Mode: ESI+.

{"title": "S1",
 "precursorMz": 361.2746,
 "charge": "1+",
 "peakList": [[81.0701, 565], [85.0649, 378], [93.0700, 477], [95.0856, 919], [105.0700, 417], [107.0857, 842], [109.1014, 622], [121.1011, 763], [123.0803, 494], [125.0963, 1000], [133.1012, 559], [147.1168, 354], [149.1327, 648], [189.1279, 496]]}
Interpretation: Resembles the [M+H]+ spectrum of FA 20:4 (m/z 305.2475); the precursor differs by +C3H4O. Ion C23H37O3+, neutral C23H36O3. The scaffold is a hypothesis. Eluted at 5.7 min.
Peak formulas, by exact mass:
  m/z 81.0701 C6H9+
  m/z 93.0700 C7H9+
  m/z 95.0856 C7H11+
  m/z 105.0700 C8H9+
  m/z 107.0857 C8H11+
  m/z 109.1014 C8H13+
  m/z 121.1011 C9H13+
  m/z 123.0803 C8H11O+
  m/z 125.0963 C8H13O+
  m/z 133.1012 C10H13+
  m/z 147.1168 C11H15+
  m/z 149.1327 C11H17+
  m/z 189.1279 C13H17O+

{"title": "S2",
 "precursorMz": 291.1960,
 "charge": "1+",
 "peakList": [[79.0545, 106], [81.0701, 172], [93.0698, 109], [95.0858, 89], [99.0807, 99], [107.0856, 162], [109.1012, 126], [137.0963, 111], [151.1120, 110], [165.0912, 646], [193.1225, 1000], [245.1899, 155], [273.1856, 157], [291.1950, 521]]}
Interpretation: Ion formula C18H27O3+; adduct and structure open. (p = 0.99). Eluted at 5.8 min.
Peak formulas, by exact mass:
  m/z 79.0545 C6H7+
  m/z 81.0701 C6H9+
  m/z 93.0698 C7H9+
  m/z 95.0858 C7H11+
  m/z 99.0807 C6H11O+
  m/z 107.0856 C8H11+
  m/z 109.1012 C8H13+
  m/z 137.0963 C9H13O+
  m/z 151.1120 C10H15O+
  m/z 165.0912 C10H13O2+
  m/z 193.1225 C12H17O2+ (loss of C6H10O)
  m/z 245.1899 C17H25O+ (loss of CH2O2)
  m/z 273.1856 C18H25O2+ (loss of H2O)
  m/z 291.1950 C18H27O3+ (precursor)

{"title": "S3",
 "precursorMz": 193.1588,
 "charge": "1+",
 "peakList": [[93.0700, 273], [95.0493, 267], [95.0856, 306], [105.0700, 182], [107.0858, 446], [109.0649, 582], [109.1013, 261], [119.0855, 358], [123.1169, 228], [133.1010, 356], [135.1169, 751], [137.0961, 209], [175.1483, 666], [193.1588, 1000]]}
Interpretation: Ion formula C13H21O+; adduct and structure open. (p = 1.00). Eluted at 5.8 min.
Peak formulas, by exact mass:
  m/z 93.0700 C7H9+
  m/z 95.0493 C6H7O+ (loss of C7H14)
  m/z 95.0856 C7H11+ (loss of C6H10O)
  m/z 105.0700 C8H9+ (loss of C5H12O)
  m/z 107.0858 C8H11+ (loss of C5H10O)
  m/z 109.0649 C7H9O+ (loss of C6H12)
  m/z 109.1013 C8H13+ (loss of C5H8O)
  m/z 119.0855 C9H11+ (loss of C4H10O)
  m/z 123.1169 C9H15+ (loss of C4H6O)
  m/z 133.1010 C10H13+ (loss of C3H8O)
  m/z 135.1169 C10H15+ (loss of C3H6O)
  m/z 137.0961 C9H13O+ (loss of C4H8)
  m/z 175.1483 C13H19+ (loss of H2O)
  m/z 193.1588 C13H21O+ (precursor)
Possible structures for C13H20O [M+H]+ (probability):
  Ionone, CC(=O)C=CC1C(C)=CCCC1(C)C 39%
  pseudoionone, CC(=O)C=CC=C(C)CCC=C(C)C 10%
  7-methyl-4-propan-2-yl-1,3,3a,4,5,7a-hexahydroinden-2-one, CC1=CCC(C(C)C)C2CC(=O)CC12 4%
  not listed 47%

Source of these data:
Species named by the depositors: Homo sapiens
Acquired on: Q Exactive
Setting: house
Extract: ethanol
Material: surface swab
Dataset: Homechem LCMS data
